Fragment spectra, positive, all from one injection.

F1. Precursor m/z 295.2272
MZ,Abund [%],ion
109.102,100.0,C8H13+
81.071,98.7,C6H9+
95.086,96.3,C7H11+
121.102,95.4,C9H13+
123.081,95.3,C8H11O+
107.086,79.3,C8H11+
125.097,75.0,C8H13O+
67.055,72.2,C5H7+
93.071,71.1,C7H9+
119.086,66.7,C9H11+
83.086,66.4,C6H11+
277.217,62.6,C18H29O2+ loss of H2O
97.102,61.8,C7H13+
137.097,60.2,C9H13O+
71.086,55.5,C5H11+
135.117,52.6,C10H15+
99.081,50.2,C6H11O+
133.101,48.9,C10H13+
69.071,46.0,C5H9+
123.117,45.2,C9H15+
149.133,42.6,C11H17+
151.112,42.5,C10H15O+
Identity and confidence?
C18H31O3+; most likely C18H30O3 as [M+H]+. No structure assigned. Retention 15.3 min.

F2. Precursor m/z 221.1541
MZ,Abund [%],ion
57.071,100.0,C4H9+
193.159,90.8,C13H21O+ loss of CO
137.096,88.4,C9H13O+ loss of C5H8O
109.102,77.7,C8H13+
175.149,76.7,C13H19+ loss of CH2O2
111.081,71.8,C7H11O+
161.097,68.3,C11H13O+ loss of C3H8O
221.154,57.6,C14H21O2+ precursor
165.092,57.3,C10H13O2+ loss of C4H8
161.133,51.3,C12H17+ loss of C2H4O2
107.086,50.9,C8H11+
119.086,49.1,C9H11+
123.081,41.6,C8H11O+ loss of C6H10O
81.071,40.5,C6H9+
153.092,39.7,C9H13O2+ loss of C5H8
203.144,38.9,C14H19O+ loss of H2O
95.086,38.4,C7H11+
83.086,37.7,C6H11+
163.112,37.4,C11H15O+ loss of C3H6O
121.102,37.1,C9H13+
121.065,35.3,C8H9O+
133.102,34.8,C10H13+ loss of C4H8O2
What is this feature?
The ion is C14H21O2+. Retention 15.3 min.

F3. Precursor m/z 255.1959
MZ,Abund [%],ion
137.096,100.0,C9H13O+
121.102,73.4,C9H13+
159.117,50.3,C12H15+ loss of C3H12O3
95.086,48.0,C7H11+
123.081,40.4,C8H11O+
109.102,34.3,C8H13+
81.071,29.8,C6H9+
135.117,28.8,C10H15+
177.128,28.3,C12H17O+ loss of C3H10O2
237.185,25.7,C15H25O2+ loss of H2O
197.118,25.4,C11H17O3+ loss of C4H10
139.112,24.8,C9H15O+
99.081,24.2,C6H11O+
97.065,22.9,C6H9O+
195.139,21.0,C12H19O2+ loss of C3H8O
107.086,20.7,C8H11+
69.071,20.1,C5H9+
179.107,17.9,
191.180,16.7,C14H23+ loss of CH2O2 + H2O
119.086,16.4,C9H11+
123.117,15.9,C9H15+
83.086,15.8,C6H11+
Identity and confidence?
The ion is C15H27O3+. Retention 15.3 min.

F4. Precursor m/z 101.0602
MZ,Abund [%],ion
55.055,100.0,C4H7+ loss of CH2O2
83.050,94.7,C5H7O+ loss of H2O
101.060,42.6,C5H9O2+ precursor
59.050,34.3,C3H7O+ loss of C2H2O
59.061,9.3,
60.045,3.9,
53.040,3.1,
Annotation?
The ion is C5H9O2+. Class: Lactones. May be an in-source fragment. Retention 15.3 min.

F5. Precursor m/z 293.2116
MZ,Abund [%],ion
293.211,100.0,C18H29O3+ precursor
151.112,83.8,C10H15O+
123.081,59.5,C8H11O+
275.201,52.1,C18H27O2+ loss of H2O
81.071,35.4,C6H9+
95.050,33.3,C6H7O+
95.086,31.3,C7H11+
107.086,30.5,C8H11+
109.102,29.7,C8H13+
133.102,23.3,C10H13+
163.113,22.3,C11H15O+
177.128,21.6,C12H17O+
119.086,20.2,C9H11+
121.102,19.9,C9H13+
105.070,18.9,C8H9+
69.071,18.9,C5H9+
99.081,18.1,C6H11O+
83.086,17.8,C6H11+
93.071,16.8,C7H9+
135.117,16.4,C10H15+
159.118,15.4,C12H15+
257.192,15.3,C18H25O+ loss of 2 H2O
Identity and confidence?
The ion is C18H29O3+. Class: Fatty Acyls. Retention 15.3 min.

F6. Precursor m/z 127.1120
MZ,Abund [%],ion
81.071,100.0,C6H9+ loss of C2H6O
109.102,75.6,C8H13+ loss of H2O
109.065,56.3,
67.055,43.7,C5H7+ loss of C3H8O
85.066,39.1,C5H9O+ loss of C3H6
79.055,23.1,C6H7+ loss of C2H8O
57.071,21.9,C4H9+ loss of C4H6O
57.034,21.2,C3H5O+ loss of C5H10
71.050,20.1,C4H7O+ loss of C4H8
69.071,18.6,C5H9+ loss of C3H6O
109.029,17.7,
99.081,13.8,C6H11O+ loss of C2H4
81.034,12.7,
127.112,12.2,C8H15O+ precursor
83.050,11.1,C5H7O+ loss of C3H8
55.055,8.3,C4H7+ loss of C4H8O
53.040,5.0,C4H5+ loss of C4H10O
85.029,4.7,
87.045,4.4,
83.086,4.3,C6H11+ loss of C2H4O
71.086,3.9,
Annotation?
The ion is C8H15O+. May be an in-source fragment. Retention 15.3 min.

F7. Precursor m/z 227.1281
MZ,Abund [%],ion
121.102,100.0,C9H13+
95.086,96.2,C7H11+
169.086,93.5,C9H13O3+ loss of C3H6O
69.071,84.7,C5H9+
109.102,75.5,C8H13+
135.117,73.9,C10H15+ loss of C2H4O4
85.066,69.9,C5H9O+
83.086,68.8,C6H11+
107.086,66.7,C8H11+
81.071,65.7,C6H9+
191.180,60.5,
97.102,56.7,C7H13+
149.097,51.1,C10H13O+ loss of C2H6O3
71.086,50.0,C5H11+
93.071,49.5,C7H9+
57.071,48.6,C4H9+
149.133,47.1,C11H17+ loss of CH2O4
97.065,46.4,C6H9O+
163.112,44.8,C11H15O+ loss of CH2O2 + H2O
191.107,43.9,C12H15O2+ loss of 2 H2O
209.119,39.7,C12H17O3+ loss of H2O
123.117,39.1,C9H15+
Which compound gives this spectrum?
C12H19O4+; most likely C12H18O4 as [M+H]+. No structure assigned. Retention 15.3 min.

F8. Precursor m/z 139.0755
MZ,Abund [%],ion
139.076,100.0,C8H11O2+ precursor
93.071,86.7,C7H9+ loss of CH2O2
121.102,83.9,
95.050,71.1,C6H7O+ loss of C2H4O
97.065,58.8,C6H9O+ loss of C2H2O
83.050,47.0,C5H7O+ loss of C3H4O
121.065,40.3,C8H9O+ loss of H2O
121.029,39.6,
69.071,35.4,C5H9+ loss of C3H2O2
95.086,32.5,C7H11+ loss of CO2
83.086,25.0,C6H11+ loss of C2O2
79.055,22.5,C6H7+ loss of C2H4O2
55.055,21.7,C4H7+ loss of C4H4O2
121.040,19.8,
116.973,18.4,
91.055,17.2,C7H7+ loss of CH4O2
81.071,16.6,C6H9+ loss of C2H2O2
111.045,15.2,C6H7O2+ loss of C2H4
67.055,14.8,C5H7+ loss of C3H4O2
69.034,14.7,C4H5O+ loss of C4H6O
111.081,14.6,C7H11O+ loss of CO
81.034,11.5,C5H5O+ loss of C3H6O
Which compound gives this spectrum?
C8H11O2+; most likely C8H10O2 as [M+H]+. No structure assigned. Retention 15.4 min.

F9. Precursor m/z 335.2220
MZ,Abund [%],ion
219.175,100.0,C15H23O+
335.220,33.4,C20H31O4+ precursor
98.985,27.2,
173.021,12.8,
123.081,11.6,C8H11O+
149.024,11.5,C8H5O3+
261.038,11.0,
109.102,10.9,C8H13+
95.086,10.1,C7H11+
179.107,8.4,C11H15O2+
151.112,8.4,C10H15O+
317.212,7.9,C20H29O3+ loss of H2O
81.071,7.8,C6H9+
161.096,7.3,C11H13O+
93.071,7.1,C7H9+
121.029,7.1,C7H5O2+
135.117,7.1,C10H15+
163.112,6.0,C11H15O+
107.086,5.7,C8H11+
133.102,5.6,C10H13+
173.133,5.6,C13H17+
123.118,5.5,C9H15+
Which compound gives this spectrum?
The ion is C20H31O4+. Retention 15.4 min.

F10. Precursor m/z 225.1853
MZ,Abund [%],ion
95.086,100.0,C7H11+
189.164,99.5,C14H21+ loss of 2 H2O
109.102,98.5,C8H13+
81.071,87.5,C6H9+
133.102,73.8,
69.071,73.3,C5H9+
207.175,70.3,C14H23O+ loss of H2O
97.102,66.6,C7H13+
123.117,54.1,C9H15+
83.086,51.9,C6H11+
119.086,46.8,C9H11+
149.133,44.5,C11H17+ loss of C3H8O2
147.117,41.9,C11H15+ loss of C3H10O2
107.086,41.2,C8H11+
57.071,36.6,C4H9+
121.102,36.5,C9H13+
123.081,33.5,C8H11O+
165.165,31.9,C12H21+ loss of C2H4O2
67.055,30.3,C5H7+
169.087,29.7,
163.149,29.5,C12H19+ loss of C2H6O2
161.097,29.2,
Identity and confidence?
The ion is C14H25O2+. Retention 15.4 min.

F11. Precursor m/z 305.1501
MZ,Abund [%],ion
287.140,100.0,C16H19N2O3+ loss of H2O
245.129,35.3,C14H17N2O2+ loss of C2H4O2
161.096,30.5,C11H13O+
81.071,30.1,C6H9+
95.086,27.8,C7H11+
121.102,26.4,C9H13+
109.102,23.5,C8H13+
69.071,21.5,C5H9+
123.117,19.5,C9H15+
107.086,17.1,C8H11+
133.102,16.3,C10H13+
83.086,14.3,C6H11+
179.107,14.0,C11H15O2+
135.117,13.6,C10H15+
137.133,13.2,C10H17+
147.117,12.4,C11H15+
149.133,8.4,C11H17+
287.237,7.8,
119.086,7.4,C9H11+
111.117,7.4,C8H15+
167.107,6.9,C10H15O2+
163.112,6.8,C11H15O+
Best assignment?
Tentative composition C16H21N2O4+. Retention 15.4 min.

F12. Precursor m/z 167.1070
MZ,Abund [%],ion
107.086,100.0,C8H11+ loss of C2H4O2
167.107,80.0,C10H15O2+ precursor
121.102,53.7,C9H13+ loss of CH2O2
149.133,48.3,
149.096,46.7,C10H13O+ loss of H2O
107.050,45.8,C7H7O+ loss of C3H8O
93.071,44.0,C7H9+ loss of C3H6O2
121.065,38.7,C8H9O+ loss of C2H6O
149.045,36.0,
84.960,33.5,
79.055,32.0,C6H7+ loss of C4H8O2
109.066,31.8,C7H9O+ loss of C3H6O
109.102,27.5,C8H13+ loss of C2H2O2
95.086,23.5,C7H11+ loss of C3H4O2
97.065,21.3,C6H9O+ loss of C4H6O
81.071,20.7,C6H9+ loss of C4H6O2
125.096,19.3,C8H13O+ loss of C2H2O
69.071,16.2,C5H9+ loss of C5H6O2
139.076,15.0,C8H11O2+ loss of C2H4
123.081,14.5,C8H11O+ loss of C2H4O
83.086,14.5,C6H11+ loss of C4H4O2
111.081,14.1,C7H11O+ loss of C3H4O
What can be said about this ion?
The ion is C10H15O2+. Retention 15.4 min.

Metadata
Sample origin: Mus musculus
Mass spectrometer: Q-Exactive
Preparation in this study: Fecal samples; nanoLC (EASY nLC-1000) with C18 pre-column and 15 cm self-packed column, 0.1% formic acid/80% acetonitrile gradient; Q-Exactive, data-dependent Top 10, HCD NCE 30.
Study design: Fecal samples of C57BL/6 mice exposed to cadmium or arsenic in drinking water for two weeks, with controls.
Run details: time: 2 weeks exposure; material: feces; strain: C57BL/6; medium: drinking water; method: nanoLC Q-Exactive positive DDA
Study: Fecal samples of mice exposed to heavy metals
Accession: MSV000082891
